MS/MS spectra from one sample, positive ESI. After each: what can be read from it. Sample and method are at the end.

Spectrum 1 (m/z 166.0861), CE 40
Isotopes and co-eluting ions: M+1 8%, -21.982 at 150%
MZ:120.0808; i:100.00; label:C8H10N+ phenylalanine immonium
MZ:118.0862; i:5.85
MZ:166.0850; i:5.09; label:precursor
MZ:103.0542; i:4.93; label:C8H7+ (loss of CH5NO2)
MZ:131.0490; i:2.40
MZ:120.0198; i:2.18
Result: Phenylalanine, NC(Cc1ccccc1)C(=O)O; C9H11NO2, [M+H]+. No standard was run. Likely class: Carboxylic acids and derivatives. Elutes at 7.7 min.
Ranked candidates for C9H11NO2 [M+H]+: Phenylalanine, NC(Cc1ccccc1)C(=O)O (0.93); something else (0.07)

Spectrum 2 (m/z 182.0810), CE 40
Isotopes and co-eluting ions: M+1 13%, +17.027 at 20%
MZ:136.0758; i:100.00; label:C8H10NO+ (loss of CH2O2)
MZ:123.0441; i:50.49; label:C7H7O2+ (loss of C2H5NO)
MZ:119.0492; i:33.42; label:C8H7O+ (loss of CH5NO2)
MZ:98.9754; i:19.43
MZ:147.0440; i:18.54; label:C9H7O2+ (loss of H2O + NH3)
MZ:165.0548; i:17.53; label:C9H9O3+ (loss of NH3)
MZ:141.0719; i:17.50
MZ:116.9860; i:16.99
MZ:91.0542; i:13.82; label:C7H7+ (loss of C2H5NO3)
MZ:134.9965; i:10.20
MZ:99.9788; i:7.46
MZ:140.0684; i:6.18
MZ:117.9895; i:5.25
MZ:95.0491; i:4.14; label:C6H7O+ (loss of C3H5NO2)
MZ:75.0999; i:3.82
MZ:74.0965; i:3.13
MZ:136.0003; i:2.84
Result: [M+H]+ of C9H11NO3. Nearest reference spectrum Tyrosine, NC(Cc1ccc(O)cc1)C(=O)O; the fit is partial, so an isomer is as likely. Elutes at 7.7 min.

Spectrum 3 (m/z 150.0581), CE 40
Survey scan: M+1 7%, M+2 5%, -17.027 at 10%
MZ:56.0498; i:100.00; label:C3H6N+ (loss of C2H6O2S)
MZ:104.0528; i:87.70; label:C4H10NS+ (loss of CH2O2)
MZ:133.0318; i:50.98; label:C5H9O2S+ (loss of NH3)
MZ:61.0109; i:43.65; label:C2H5S+ (loss of C3H7NO2)
MZ:102.0550; i:27.20; label:C4H8NO2+ (loss of CH4S)
MZ:87.0262; i:16.91; label:C4H7S+ (loss of CH5NO2)
MZ:74.0601; i:8.11; label:C3H8NO+ (loss of C2H4OS)
MZ:150.0583; i:5.22; label:precursor
MZ:74.0237; i:4.41; label:C2H4NO2+ (loss of C3H8S)
MZ:85.0284; i:3.24; label:C4H5O2+ (loss of CH7NS)
MZ:62.9985; i:2.63
Result: [M+H]+, C5H11NO2S, CSCCC(N)C(=O)O, Methionine [level 2] Regioisomers cannot be ruled out by MS2. Compound class: Organic acids and derivatives > Carboxylic acids and derivatives. Elutes at 7.8 min.

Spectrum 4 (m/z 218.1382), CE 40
MZ:85.0284; i:100.00; label:C4H5O2+
MZ:98.9753; i:20.18
MZ:116.9859; i:15.88
MZ:129.1048; i:10.10
MZ:134.9958; i:7.06
MZ:60.0811; i:5.87
MZ:78.0004; i:5.30
MZ:135.9700; i:5.23
MZ:101.1077; i:5.10
MZ:71.0758; i:4.32
Result: Composition C10H20NO4+; not identified further. Elutes at 7.6 min.
Ranked candidates: Propionylcarnitine, CCC(=O)OC(CC(=O)[O-])C[N+](C)(C)C as [M+H]+ (0.30); (5-oxooxolan-3-yl) hexanoate, CCCCCC(=O)OC1COC(=O)C1 as [M+NH4]+ (0.04); tert-butyl 3-acetyloxybut-2-enoate, CC(=O)OC(C)=CC(=O)OC(C)(C)C as [M+NH4]+ (0.04); tert-butyl (E)-4-acetyloxybut-2-enoate, CC(=O)OCC=CC(=O)OC(C)(C)C as [M+NH4]+ (0.03); something else (0.59)

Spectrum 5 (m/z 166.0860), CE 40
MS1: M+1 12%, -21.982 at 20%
MZ:120.0808; i:100.00; label:C8H10N+ phenylalanine immonium
MZ:126.0220; i:5.92
MZ:103.0544; i:5.22; label:C8H7+ (loss of CH5NO2)
MZ:77.0913; i:4.55
MZ:124.0477; i:3.55
MZ:108.0115; i:2.32
MZ:131.0493; i:2.31
MZ:107.0489; i:2.17
Result: Phenylalanine, NC(Cc1ccccc1)C(=O)O; C9H11NO2, [M+H]+. No standard was run. Likely class: Carboxylic acids and derivatives. Elutes at 7.9 min.
Ranked candidates for C9H11NO2 [M+H]+: Phenylalanine, NC(Cc1ccccc1)C(=O)O (0.93); something else (0.07)

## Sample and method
Organism or sample type: Mus musculus
Instrument: Thermo Q Exactive Orbitrap
Time: 2 hours after treatment
Material: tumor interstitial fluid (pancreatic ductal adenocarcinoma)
Treatment: arginase inhibitor CB-1158
Dose: 100 mg/kg
Run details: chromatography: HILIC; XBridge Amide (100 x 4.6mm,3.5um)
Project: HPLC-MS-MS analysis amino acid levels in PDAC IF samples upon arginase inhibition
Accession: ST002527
